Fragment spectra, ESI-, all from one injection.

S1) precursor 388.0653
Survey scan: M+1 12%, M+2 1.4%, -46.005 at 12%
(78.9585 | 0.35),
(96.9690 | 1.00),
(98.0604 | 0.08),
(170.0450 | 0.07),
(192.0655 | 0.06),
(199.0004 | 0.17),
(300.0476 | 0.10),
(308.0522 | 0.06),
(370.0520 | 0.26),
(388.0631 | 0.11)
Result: The ion is C11H19NO12P-. Likely class: Organooxygen compounds. Estimated probability 1.00. RT 816 s. CE 35.
Assigned peaks: m/z 78.9585 O3P- | m/z 96.9690 H2O4P- | m/z 98.0604 C5H8NO- | m/z 170.0450 C7H8NO4- | m/z 192.0655 C10H10NO3- (CH9O9P lost) | m/z 199.0004 C4H8O7P- (C7H11NO5 lost) | m/z 300.0476 C8H15NO9P- (C3H4O3 lost) | m/z 308.0522 C10H15NO8P- (CH4O4 lost) | m/z 370.0520 C11H17NO11P- (H2O lost) | m/z 388.0631 C11H19NO12P- precursor

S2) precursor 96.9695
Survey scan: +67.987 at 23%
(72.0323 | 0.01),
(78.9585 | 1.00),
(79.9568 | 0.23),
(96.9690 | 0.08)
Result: The ion is H2O4P-. May be an in-source fragment. Estimated probability 0.93. RT 784 s. CE 35.
Assigned peaks: m/z 78.9585 O3P- (H2O lost) | m/z 96.9690 H2O4P- precursor

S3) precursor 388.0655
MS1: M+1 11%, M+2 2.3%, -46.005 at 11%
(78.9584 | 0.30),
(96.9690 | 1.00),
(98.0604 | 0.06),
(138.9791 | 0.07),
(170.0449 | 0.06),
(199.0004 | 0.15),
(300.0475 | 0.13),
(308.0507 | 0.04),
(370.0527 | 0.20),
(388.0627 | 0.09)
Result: The ion is C11H19NO12P-. Likely class: Organooxygen compounds. Estimated probability 1.00. RT 798 s. CE 35.
Assigned peaks: m/z 78.9584 O3P- | m/z 96.9690 H2O4P- | m/z 98.0604 C5H8NO- | m/z 138.9791 C2H4O5P- | m/z 170.0449 C7H8NO4- | m/z 199.0004 C4H8O7P- (C7H11NO5 lost) | m/z 300.0475 C8H15NO9P- (C3H4O3 lost) | m/z 370.0527 C11H17NO11P- (H2O lost) | m/z 388.0627 C11H19NO12P- precursor

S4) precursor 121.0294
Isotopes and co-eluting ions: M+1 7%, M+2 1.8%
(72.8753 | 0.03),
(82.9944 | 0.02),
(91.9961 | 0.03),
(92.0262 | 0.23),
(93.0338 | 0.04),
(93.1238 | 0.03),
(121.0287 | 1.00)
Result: Likely formula C7H6O2 ([M-H]-, ion C7H5O2-). Likely class: Organooxygen compounds. Estimated probability 0.92. RT 800 s. CE 35.
Assigned peaks: m/z 92.0262 C6H4O-• | m/z 93.0338 C6H5O- (CO lost) | m/z 121.0287 C7H5O2- precursor
Ranked candidates for C7H6O2 [M-H]-: 4-hydroxybenzaldehyde, O=Cc1ccc(O)cc1, p=0.49 | 3-Hydroxybenzaldehyde, O=Cc1cccc(O)c1, p=0.06 | 2-Hydroxybenzaldehyde, O=Cc1ccccc1O, p=0.04 | something else, p=0.41

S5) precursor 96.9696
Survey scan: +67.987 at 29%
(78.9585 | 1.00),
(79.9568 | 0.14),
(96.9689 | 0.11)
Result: The ion is H2O4P-. May be an in-source fragment. Estimated probability 0.91. RT 743 s. CE 35.
Assigned peaks: m/z 78.9585 O3P- (H2O lost) | m/z 96.9689 H2O4P- precursor

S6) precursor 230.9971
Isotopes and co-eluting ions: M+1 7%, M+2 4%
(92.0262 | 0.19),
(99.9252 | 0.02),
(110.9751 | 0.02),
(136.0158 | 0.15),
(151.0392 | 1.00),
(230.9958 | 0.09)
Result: Likely formula C8H8O6S ([M-H]-, ion C8H7O6S-). Estimated probability 1.00. RT 735 s. CE 35.
Assigned peaks: m/z 92.0262 C6H4O-• | m/z 136.0158 C7H4O3-• | m/z 151.0392 C8H7O3- (SO3 lost) | m/z 230.9958 C8H7O6S- precursor
Ranked candidates for C8H8O6S [M-H]-: methyl-4-hydroxybenzoate O-sulfate, COC(=O)c1ccc(OS(=O)(=O)O)cc1, p=0.49 | Vanillin-4-sulfate, COc1cc(C=O)ccc1OS(=O)(=O)O, p=0.04 | COC(=O)c1cccc(OS(=O)(=O)O)c1 (in silico), p=0.03 | something else, p=0.44

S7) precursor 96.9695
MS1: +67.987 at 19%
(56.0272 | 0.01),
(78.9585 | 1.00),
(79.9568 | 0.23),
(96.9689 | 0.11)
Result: The ion is H2O4P-. May be an in-source fragment. Estimated probability 0.94. RT 779 s. CE 35.
Assigned peaks: m/z 78.9585 O3P- (H2O lost) | m/z 96.9689 H2O4P- precursor

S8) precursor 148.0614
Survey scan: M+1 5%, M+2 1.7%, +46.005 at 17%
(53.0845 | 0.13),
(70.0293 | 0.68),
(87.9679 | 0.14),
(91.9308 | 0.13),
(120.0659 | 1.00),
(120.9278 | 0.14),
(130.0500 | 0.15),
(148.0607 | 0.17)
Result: Best ion formula, uncertain: C5H10NO4-. Estimated probability 0.78. RT 774 s. CE 35.
Assigned peaks: m/z 70.0293 C3H4NO- (C2H6O3 lost) | m/z 120.0659 C4H10NO3- (CO lost) | m/z 130.0500 C5H8NO3- (H2O lost) | m/z 148.0607 C5H10NO4- precursor
Ranked candidates for C5H11NO4 [M-H]-: N-[1,3-dihydroxy-2-(hydroxymethyl)propan-2-yl]formamide, O=CNC(CO)(CO)CO, p=0.24 | N-(2,3,4-trihydroxybutyl)formamide, O=CNCC(O)C(O)CO, p=0.10 | N-(1,3,4-trihydroxybutan-2-yl)formamide, O=CNC(CO)C(O)CO, p=0.04 | something else, p=0.62

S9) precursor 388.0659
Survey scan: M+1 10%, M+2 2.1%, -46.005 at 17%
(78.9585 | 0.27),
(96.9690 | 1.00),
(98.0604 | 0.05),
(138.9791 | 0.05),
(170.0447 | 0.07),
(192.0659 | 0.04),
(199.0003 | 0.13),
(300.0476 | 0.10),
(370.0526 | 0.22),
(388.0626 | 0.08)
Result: The ion is C11H19NO12P-. Likely class: Organooxygen compounds. Estimated probability 1.00. RT 766 s. CE 35.
Assigned peaks: m/z 78.9585 O3P- | m/z 96.9690 H2O4P- | m/z 98.0604 C5H8NO- | m/z 138.9791 C2H4O5P- | m/z 170.0447 C7H8NO4- | m/z 192.0659 C10H10NO3- (CH9O9P lost) | m/z 199.0003 C4H8O7P- (C7H11NO5 lost) | m/z 300.0476 C8H15NO9P- (C3H4O3 lost) | m/z 370.0526 C11H17NO11P- (H2O lost) | m/z 388.0626 C11H19NO12P- precursor

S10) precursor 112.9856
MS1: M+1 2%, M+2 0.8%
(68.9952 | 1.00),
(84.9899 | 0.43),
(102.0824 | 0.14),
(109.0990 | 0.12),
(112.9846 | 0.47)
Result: Likely formula C2HF3O2 ([M-H]-, ion C2F3O2-). Likely class: Carboxylic acids and derivatives. Estimated probability 0.97. RT 755 s. CE 35.
Assigned peaks: m/z 68.9952 CF3- (CO2 lost) | m/z 84.9899 CF3O- (CO lost) | m/z 112.9846 C2F3O2- precursor
Ranked candidates for C2HF3O2 [M-H]-: Trifluoroacetic acid, O=C(O)C(F)(F)F, p=0.41 | 2,2-difluoro-2-hydroxyacetyl fluoride, O=C(F)C(O)(F)F, p=0.19 | something else, p=0.40

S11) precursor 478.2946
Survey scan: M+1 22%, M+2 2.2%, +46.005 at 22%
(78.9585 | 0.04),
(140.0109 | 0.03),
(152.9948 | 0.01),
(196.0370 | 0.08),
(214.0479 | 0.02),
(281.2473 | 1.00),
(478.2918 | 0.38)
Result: Lipid: LPE 18:1 (C23H46NO7P, [M-H]-). RT 727 s. CE 35.
Assigned peaks: m/z 78.9585 O3P- | m/z 196.0370 C5H11NO5P- | m/z 281.2473 C18H33O2- (C5H12NO5P lost) | m/z 478.2918 C23H45NO7P- precursor

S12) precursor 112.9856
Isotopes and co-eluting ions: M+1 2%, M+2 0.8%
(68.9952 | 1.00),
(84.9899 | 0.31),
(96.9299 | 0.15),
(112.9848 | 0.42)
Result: Likely formula C2HF3O2 ([M-H]-, ion C2F3O2-). Estimated probability 0.92. RT 766 s. CE 35.
Assigned peaks: m/z 68.9952 CF3- (CO2 lost) | m/z 84.9899 CF3O- (CO lost) | m/z 112.9848 C2F3O2- precursor
Ranked candidates for C2HF3O2 [M-H]-: Trifluoroacetic acid, O=C(O)C(F)(F)F, p=0.43 | 2,2-difluoro-2-hydroxyacetyl fluoride, O=C(F)C(O)(F)F, p=0.20 | something else, p=0.37

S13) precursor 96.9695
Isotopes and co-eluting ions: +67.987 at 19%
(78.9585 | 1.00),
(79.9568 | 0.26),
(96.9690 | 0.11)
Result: The ion is H2O4P-. May be an in-source fragment. Estimated probability 0.93. RT 800 s. CE 35.
Assigned peaks: m/z 78.9585 O3P- (H2O lost) | m/z 96.9690 H2O4P- precursor

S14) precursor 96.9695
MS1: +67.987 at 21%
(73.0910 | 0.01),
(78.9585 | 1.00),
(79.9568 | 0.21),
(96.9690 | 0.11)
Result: The ion is H2O4P-. May be an in-source fragment. Estimated probability 0.95. RT 774 s. CE 35.
Assigned peaks: m/z 78.9585 O3P- (H2O lost) | m/z 96.9690 H2O4P- precursor

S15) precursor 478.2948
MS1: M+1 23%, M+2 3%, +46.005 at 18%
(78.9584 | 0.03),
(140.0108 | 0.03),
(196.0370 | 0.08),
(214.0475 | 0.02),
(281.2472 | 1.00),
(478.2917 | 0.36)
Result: lysophosphatidylethanolamine; LPE 18:1; C23H46NO7P; [M-H]-. Double-bond position and branching are not determined. RT 732 s. CE 35.
Assigned peaks: m/z 196.0370 C5H11NO5P- | m/z 281.2472 C18H33O2- (C5H12NO5P lost) | m/z 478.2917 C23H45NO7P- precursor

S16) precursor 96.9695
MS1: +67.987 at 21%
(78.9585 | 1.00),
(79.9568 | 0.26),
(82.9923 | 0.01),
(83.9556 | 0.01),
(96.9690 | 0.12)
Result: The ion is H2O4P-. May be an in-source fragment. Estimated probability 0.94. RT 789 s. CE 35.
Assigned peaks: m/z 78.9585 O3P- (H2O lost) | m/z 96.9690 H2O4P- precursor

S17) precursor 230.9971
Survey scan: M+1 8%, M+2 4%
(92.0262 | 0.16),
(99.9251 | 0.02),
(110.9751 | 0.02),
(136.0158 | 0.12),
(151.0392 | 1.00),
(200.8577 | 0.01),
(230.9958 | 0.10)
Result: Likely formula C8H8O6S ([M-H]-, ion C8H7O6S-). Estimated probability 1.00. RT 729 s. CE 35.
Assigned peaks: m/z 92.0262 C6H4O-• | m/z 136.0158 C7H4O3-• | m/z 151.0392 C8H7O3- (SO3 lost) | m/z 230.9958 C8H7O6S- precursor
Ranked candidates for C8H8O6S [M-H]-: methyl-4-hydroxybenzoate O-sulfate, COC(=O)c1ccc(OS(=O)(=O)O)cc1, p=0.49 | Vanillin-4-sulfate, COc1cc(C=O)ccc1OS(=O)(=O)O, p=0.04 | COC(=O)c1cccc(OS(=O)(=O)O)c1 (in silico), p=0.03 | something else, p=0.44

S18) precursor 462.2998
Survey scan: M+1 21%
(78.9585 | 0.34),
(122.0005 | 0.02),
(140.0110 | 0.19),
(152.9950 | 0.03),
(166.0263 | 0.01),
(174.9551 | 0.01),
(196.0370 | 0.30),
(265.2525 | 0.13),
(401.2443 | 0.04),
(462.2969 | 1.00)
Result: The ion is C23H45NO6P-. Likely class: Glycerophospholipids. Estimated probability 1.00. RT 726 s. CE 35.
Assigned peaks: m/z 78.9585 O3P- | m/z 122.0005 C2H5NO3P- | m/z 140.0110 C2H7NO4P- | m/z 152.9950 C3H6O5P- | m/z 196.0370 C5H11NO5P- | m/z 265.2525 C18H33O- (C5H12NO5P lost) | m/z 401.2443 C21H38O5P- (C2H7NO lost) | m/z 462.2969 C23H45NO6P- precursor

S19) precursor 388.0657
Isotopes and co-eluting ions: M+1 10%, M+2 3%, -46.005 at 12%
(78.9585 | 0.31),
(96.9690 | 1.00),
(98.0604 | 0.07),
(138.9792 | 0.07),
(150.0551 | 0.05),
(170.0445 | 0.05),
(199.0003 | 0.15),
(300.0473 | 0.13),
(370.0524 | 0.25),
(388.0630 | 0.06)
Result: The ion is C11H19NO12P-. Likely class: Organooxygen compounds. Estimated probability 1.00. RT 793 s. CE 35.
Assigned peaks: m/z 78.9585 O3P- | m/z 96.9690 H2O4P- | m/z 98.0604 C5H8NO- | m/z 138.9792 C2H4O5P- | m/z 150.0551 C8H8NO2- | m/z 170.0445 C7H8NO4- | m/z 199.0003 C4H8O7P- (C7H11NO5 lost) | m/z 300.0473 C8H15NO9P- (C3H4O3 lost) | m/z 370.0524 C11H17NO11P- (H2O lost) | m/z 388.0630 C11H19NO12P- precursor

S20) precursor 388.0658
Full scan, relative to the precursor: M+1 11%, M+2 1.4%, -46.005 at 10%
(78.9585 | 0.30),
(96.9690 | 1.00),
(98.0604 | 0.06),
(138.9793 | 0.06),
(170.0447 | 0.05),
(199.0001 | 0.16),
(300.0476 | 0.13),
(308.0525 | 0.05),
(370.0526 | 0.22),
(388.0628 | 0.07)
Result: The ion is C11H19NO12P-. Likely class: Organooxygen compounds. Estimated probability 1.00. RT 787 s. CE 35.
Assigned peaks: m/z 78.9585 O3P- | m/z 96.9690 H2O4P- | m/z 98.0604 C5H8NO- | m/z 138.9793 C2H4O5P- | m/z 170.0447 C7H8NO4- | m/z 199.0001 C4H8O7P- (C7H11NO5 lost) | m/z 300.0476 C8H15NO9P- (C3H4O3 lost) | m/z 308.0525 C10H15NO8P- (CH4O4 lost) | m/z 370.0526 C11H17NO11P- (H2O lost) | m/z 388.0628 C11H19NO12P- precursor

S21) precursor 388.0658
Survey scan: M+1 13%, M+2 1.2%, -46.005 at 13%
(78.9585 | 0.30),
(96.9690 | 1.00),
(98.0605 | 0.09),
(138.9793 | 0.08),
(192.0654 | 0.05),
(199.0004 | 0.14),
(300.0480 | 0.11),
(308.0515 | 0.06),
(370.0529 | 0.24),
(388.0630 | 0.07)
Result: The ion is C11H19NO12P-. Estimated probability 1.00. RT 783 s. CE 35.
Assigned peaks: m/z 78.9585 O3P- | m/z 96.9690 H2O4P- | m/z 98.0605 C5H8NO- | m/z 138.9793 C2H4O5P- | m/z 192.0654 C10H10NO3- (CH9O9P lost) | m/z 199.0004 C4H8O7P- (C7H11NO5 lost) | m/z 300.0480 C8H15NO9P- (C3H4O3 lost) | m/z 308.0515 C10H15NO8P- (CH4O4 lost) | m/z 370.0529 C11H17NO11P- (H2O lost) | m/z 388.0630 C11H19NO12P- precursor

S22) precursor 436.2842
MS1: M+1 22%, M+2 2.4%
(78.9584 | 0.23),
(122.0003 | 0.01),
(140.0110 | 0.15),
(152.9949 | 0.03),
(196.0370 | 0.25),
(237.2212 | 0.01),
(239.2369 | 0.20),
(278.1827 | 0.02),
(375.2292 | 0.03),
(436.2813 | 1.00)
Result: The ion is C21H43NO6P-. Likely class: Glycerophospholipids. Estimated probability 1.00. RT 735 s. CE 35.
Assigned peaks: m/z 78.9584 O3P- | m/z 122.0003 C2H5NO3P- | m/z 140.0110 C2H7NO4P- | m/z 152.9949 C3H6O5P- | m/z 196.0370 C5H11NO5P- | m/z 237.2212 C16H29O- (C5H14NO5P lost) | m/z 239.2369 C16H31O- (C5H12NO5P lost) | m/z 375.2292 C19H36O5P- (C2H7NO lost) | m/z 436.2813 C21H43NO6P- precursor

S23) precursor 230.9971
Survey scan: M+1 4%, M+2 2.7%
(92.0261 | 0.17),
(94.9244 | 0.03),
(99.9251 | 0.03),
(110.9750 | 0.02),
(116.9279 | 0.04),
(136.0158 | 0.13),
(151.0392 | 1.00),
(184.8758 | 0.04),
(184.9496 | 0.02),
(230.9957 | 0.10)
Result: Likely formula C8H8O6S ([M-H]-, ion C8H7O6S-). Estimated probability 0.99. RT 751 s. CE 35.
Assigned peaks: m/z 92.0261 C6H4O-• | m/z 136.0158 C7H4O3-• | m/z 151.0392 C8H7O3- (SO3 lost) | m/z 230.9957 C8H7O6S- precursor
Ranked candidates for C8H8O6S [M-H]-: methyl-4-hydroxybenzoate O-sulfate, COC(=O)c1ccc(OS(=O)(=O)O)cc1, p=0.49 | Vanillin-4-sulfate, COc1cc(C=O)ccc1OS(=O)(=O)O, p=0.04 | COC(=O)c1cccc(OS(=O)(=O)O)c1 (in silico), p=0.03 | something else, p=0.44

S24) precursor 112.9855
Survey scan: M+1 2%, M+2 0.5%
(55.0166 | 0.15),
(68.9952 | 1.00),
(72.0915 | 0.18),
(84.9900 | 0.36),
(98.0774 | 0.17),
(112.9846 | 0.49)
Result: Likely formula C2HF3O2 ([M-H]-, ion C2F3O2-). Likely class: Carboxylic acids and derivatives. Estimated probability 0.92. RT 771 s. CE 35.
Assigned peaks: m/z 68.9952 CF3- (CO2 lost) | m/z 84.9900 CF3O- (CO lost) | m/z 112.9846 C2F3O2- precursor
Ranked candidates for C2HF3O2 [M-H]-: Trifluoroacetic acid, O=C(O)C(F)(F)F, p=0.42 | 2,2-difluoro-2-hydroxyacetyl fluoride, O=C(F)C(O)(F)F, p=0.19 | something else, p=0.39

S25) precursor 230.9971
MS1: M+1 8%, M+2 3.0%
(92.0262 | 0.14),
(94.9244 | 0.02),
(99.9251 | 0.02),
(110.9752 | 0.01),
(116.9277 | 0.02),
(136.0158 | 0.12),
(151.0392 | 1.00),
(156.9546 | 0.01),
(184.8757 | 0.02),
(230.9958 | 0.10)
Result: Likely formula C8H8O6S ([M-H]-, ion C8H7O6S-). Estimated probability 1.00. RT 746 s. CE 35.
Assigned peaks: m/z 92.0262 C6H4O-• | m/z 136.0158 C7H4O3-• | m/z 151.0392 C8H7O3- (SO3 lost) | m/z 230.9958 C8H7O6S- precursor
Ranked candidates for C8H8O6S [M-H]-: methyl-4-hydroxybenzoate O-sulfate, COC(=O)c1ccc(OS(=O)(=O)O)cc1, p=0.49 | Vanillin-4-sulfate, COc1cc(C=O)ccc1OS(=O)(=O)O, p=0.04 | COC(=O)c1cccc(OS(=O)(=O)O)c1 (in silico), p=0.03 | something else, p=0.44

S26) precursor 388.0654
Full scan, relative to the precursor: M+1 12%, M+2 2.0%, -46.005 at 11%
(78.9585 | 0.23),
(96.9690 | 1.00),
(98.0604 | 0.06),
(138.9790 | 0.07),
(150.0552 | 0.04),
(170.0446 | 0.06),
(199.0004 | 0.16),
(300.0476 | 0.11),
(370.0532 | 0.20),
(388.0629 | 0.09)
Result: The ion is C11H19NO12P-. Likely class: Organooxygen compounds. Estimated probability 1.00. RT 809 s. CE 35.
Assigned peaks: m/z 78.9585 O3P- | m/z 96.9690 H2O4P- | m/z 98.0604 C5H8NO- | m/z 138.9790 C2H4O5P- | m/z 150.0552 C8H8NO2- | m/z 170.0446 C7H8NO4- | m/z 199.0004 C4H8O7P- (C7H11NO5 lost) | m/z 300.0476 C8H15NO9P- (C3H4O3 lost) | m/z 370.0532 C11H17NO11P- (H2O lost) | m/z 388.0629 C11H19NO12P- precursor

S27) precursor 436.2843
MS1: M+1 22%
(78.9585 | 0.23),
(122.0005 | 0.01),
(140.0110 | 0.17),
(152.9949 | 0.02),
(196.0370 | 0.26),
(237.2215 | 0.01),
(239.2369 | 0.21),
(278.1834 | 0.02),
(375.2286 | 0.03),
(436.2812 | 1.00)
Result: The ion is C21H43NO6P-. Likely class: Glycerophospholipids. Estimated probability 1.00. RT 730 s. CE 35.
Assigned peaks: m/z 78.9585 O3P- | m/z 122.0005 C2H5NO3P- | m/z 140.0110 C2H7NO4P- | m/z 152.9949 C3H6O5P- | m/z 196.0370 C5H11NO5P- | m/z 237.2215 C16H29O- (C5H14NO5P lost) | m/z 239.2369 C16H31O- (C5H12NO5P lost) | m/z 375.2286 C19H36O5P- (C2H7NO lost) | m/z 436.2812 C21H43NO6P- precursor

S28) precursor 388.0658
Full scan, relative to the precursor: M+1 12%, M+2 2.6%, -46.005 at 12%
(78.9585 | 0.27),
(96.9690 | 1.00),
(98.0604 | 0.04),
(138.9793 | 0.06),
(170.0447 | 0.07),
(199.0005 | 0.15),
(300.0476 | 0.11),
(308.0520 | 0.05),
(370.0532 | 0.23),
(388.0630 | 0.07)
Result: The ion is C11H19NO12P-. Likely class: Organooxygen compounds. Estimated probability 1.00. RT 771 s. CE 35.
Assigned peaks: m/z 78.9585 O3P- | m/z 96.9690 H2O4P- | m/z 138.9793 C2H4O5P- | m/z 170.0447 C7H8NO4- | m/z 199.0005 C4H8O7P- (C7H11NO5 lost) | m/z 300.0476 C8H15NO9P- (C3H4O3 lost) | m/z 308.0520 C10H15NO8P- (CH4O4 lost) | m/z 370.0532 C11H17NO11P- (H2O lost) | m/z 388.0630 C11H19NO12P- precursor

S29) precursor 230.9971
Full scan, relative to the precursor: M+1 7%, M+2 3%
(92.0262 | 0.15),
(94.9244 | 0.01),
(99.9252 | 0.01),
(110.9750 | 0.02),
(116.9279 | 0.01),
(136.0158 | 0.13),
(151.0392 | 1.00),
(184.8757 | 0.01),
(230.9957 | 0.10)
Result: Likely formula C8H8O6S ([M-H]-, ion C8H7O6S-). Estimated probability 1.00. RT 740 s. CE 35.
Assigned peaks: m/z 92.0262 C6H4O-• | m/z 136.0158 C7H4O3-• | m/z 151.0392 C8H7O3- (SO3 lost) | m/z 230.9957 C8H7O6S- precursor
Ranked candidates for C8H8O6S [M-H]-: methyl-4-hydroxybenzoate O-sulfate, COC(=O)c1ccc(OS(=O)(=O)O)cc1, p=0.49 | Vanillin-4-sulfate, COc1cc(C=O)ccc1OS(=O)(=O)O, p=0.04 | COC(=O)c1cccc(OS(=O)(=O)O)c1 (in silico), p=0.03 | something else, p=0.44

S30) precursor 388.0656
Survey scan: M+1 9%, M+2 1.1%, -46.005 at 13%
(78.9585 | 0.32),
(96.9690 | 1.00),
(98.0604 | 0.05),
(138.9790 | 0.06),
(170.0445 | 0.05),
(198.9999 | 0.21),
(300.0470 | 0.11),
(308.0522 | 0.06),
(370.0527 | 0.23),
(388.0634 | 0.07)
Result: The ion is C11H19NO12P-. Likely class: Organooxygen compounds. Estimated probability 1.00. RT 804 s. CE 35.
Assigned peaks: m/z 78.9585 O3P- | m/z 96.9690 H2O4P- | m/z 98.0604 C5H8NO- | m/z 138.9790 C2H4O5P- | m/z 170.0445 C7H8NO4- | m/z 198.9999 C4H8O7P- (C7H11NO5 lost) | m/z 300.0470 C8H15NO9P- (C3H4O3 lost) | m/z 308.0522 C10H15NO8P- (CH4O4 lost) | m/z 370.0527 C11H17NO11P- (H2O lost) | m/z 388.0634 C11H19NO12P- precursor

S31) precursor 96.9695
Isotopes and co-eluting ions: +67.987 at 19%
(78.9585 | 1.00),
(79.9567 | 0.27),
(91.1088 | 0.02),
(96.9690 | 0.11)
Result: The ion is H2O4P-. May be an in-source fragment. Estimated probability 0.93. RT 805 s. CE 35.
Assigned peaks: m/z 78.9585 O3P- (H2O lost) | m/z 96.9690 H2O4P- precursor

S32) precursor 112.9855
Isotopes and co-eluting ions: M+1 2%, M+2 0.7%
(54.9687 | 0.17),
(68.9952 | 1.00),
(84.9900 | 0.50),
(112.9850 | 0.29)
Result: Likely formula C2HF3O2 ([M-H]-, ion C2F3O2-). Likely class: Carboxylic acids and derivatives. Estimated probability 0.92. RT 776 s. CE 35.
Assigned peaks: m/z 68.9952 CF3- (CO2 lost) | m/z 84.9900 CF3O- (CO lost) | m/z 112.9850 C2F3O2- precursor
Ranked candidates for C2HF3O2 [M-H]-: Trifluoroacetic acid, O=C(O)C(F)(F)F, p=0.41 | 2,2-difluoro-2-hydroxyacetyl fluoride, O=C(F)C(O)(F)F, p=0.11 | something else, p=0.48

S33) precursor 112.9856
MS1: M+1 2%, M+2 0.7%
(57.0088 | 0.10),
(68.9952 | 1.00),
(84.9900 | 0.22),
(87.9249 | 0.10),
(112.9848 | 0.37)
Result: Likely formula C2HF3O2 ([M-H]-, ion C2F3O2-). Estimated probability 0.98. RT 740 s. CE 35.
Assigned peaks: m/z 68.9952 CF3- (CO2 lost) | m/z 84.9900 CF3O- (CO lost) | m/z 112.9848 C2F3O2- precursor
Ranked candidates for C2HF3O2 [M-H]-: Trifluoroacetic acid, O=C(O)C(F)(F)F, p=0.41 | 2,2-difluoro-2-hydroxyacetyl fluoride, O=C(F)C(O)(F)F, p=0.26 | something else, p=0.33

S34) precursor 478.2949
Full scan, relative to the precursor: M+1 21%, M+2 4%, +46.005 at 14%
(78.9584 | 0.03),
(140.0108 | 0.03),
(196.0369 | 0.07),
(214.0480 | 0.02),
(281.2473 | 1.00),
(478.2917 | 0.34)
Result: Level 3: LPE 18:1 | C23H46NO7P | [M-H]-. RT 737 s. CE 35.
Assigned peaks: m/z 196.0369 C5H11NO5P- | m/z 281.2473 C18H33O2- (C5H12NO5P lost) | m/z 478.2917 C23H45NO7P- precursor

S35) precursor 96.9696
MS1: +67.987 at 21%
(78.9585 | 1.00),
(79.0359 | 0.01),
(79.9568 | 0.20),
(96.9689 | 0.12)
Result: The ion is H2O4P-. May be an in-source fragment. Estimated probability 0.93. RT 769 s. CE 35.
Assigned peaks: m/z 78.9585 O3P- (H2O lost) | m/z 96.9689 H2O4P- precursor

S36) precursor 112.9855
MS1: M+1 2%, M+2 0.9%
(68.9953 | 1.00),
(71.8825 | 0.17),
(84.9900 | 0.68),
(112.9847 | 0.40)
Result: Likely formula C2HF3O2 ([M-H]-, ion C2F3O2-). Estimated probability 0.98. RT 787 s. CE 35.
Assigned peaks: m/z 68.9953 CF3- (CO2 lost) | m/z 84.9900 CF3O- (CO lost) | m/z 112.9847 C2F3O2- precursor
Ranked candidates for C2HF3O2 [M-H]-: Trifluoroacetic acid, O=C(O)C(F)(F)F, p=0.46 | something else, p=0.54

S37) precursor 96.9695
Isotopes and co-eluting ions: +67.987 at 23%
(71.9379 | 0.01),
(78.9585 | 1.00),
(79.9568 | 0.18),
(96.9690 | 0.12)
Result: The ion is H2O4P-. May be an in-source fragment. Estimated probability 0.90. RT 763 s. CE 35.
Assigned peaks: m/z 78.9585 O3P- (H2O lost) | m/z 96.9690 H2O4P- precursor

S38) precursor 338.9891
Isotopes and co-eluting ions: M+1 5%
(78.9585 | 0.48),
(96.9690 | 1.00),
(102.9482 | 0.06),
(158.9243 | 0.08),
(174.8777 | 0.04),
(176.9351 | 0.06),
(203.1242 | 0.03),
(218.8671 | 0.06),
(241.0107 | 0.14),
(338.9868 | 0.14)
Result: Likely formula C6H14O12P2 ([M-H]-, ion C6H13O12P2-). Likely class: Organooxygen compounds. Estimated probability 0.98. RT 802 s. CE 35.
Assigned peaks: m/z 78.9585 O3P- | m/z 96.9690 H2O4P- | m/z 241.0107 C6H10O8P- (H3PO4 lost) | m/z 338.9868 C6H13O12P2- precursor
Ranked candidates for C6H14O12P2 [M-H]-: Fosfructose, O=P(O)(O)OCC1OC(O)(COP(=O)(O)O)C(O)C1O, p=0.30 | 1,6-di-O-phosphono-fructose, O=C(COP(=O)(O)O)C(O)C(O)C(O)COP(=O)(O)O, p=0.14 | Fructose 2,6-bisphosphate, O=P(O)(O)OCC1OC(CO)(OP(=O)(O)O)C(O)C1O, p=0.13 | something else, p=0.43

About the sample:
Organism or sample type: Homo sapiens
Acquired on: Thermo Fusion Tribrid Orbitrap
Study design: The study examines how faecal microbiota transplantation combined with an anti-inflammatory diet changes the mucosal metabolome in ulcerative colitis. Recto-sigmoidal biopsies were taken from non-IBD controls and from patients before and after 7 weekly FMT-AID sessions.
Treatment: none (non-IBD control)
Material: colon biopsy
Clinical group: non-IBD control
Sample: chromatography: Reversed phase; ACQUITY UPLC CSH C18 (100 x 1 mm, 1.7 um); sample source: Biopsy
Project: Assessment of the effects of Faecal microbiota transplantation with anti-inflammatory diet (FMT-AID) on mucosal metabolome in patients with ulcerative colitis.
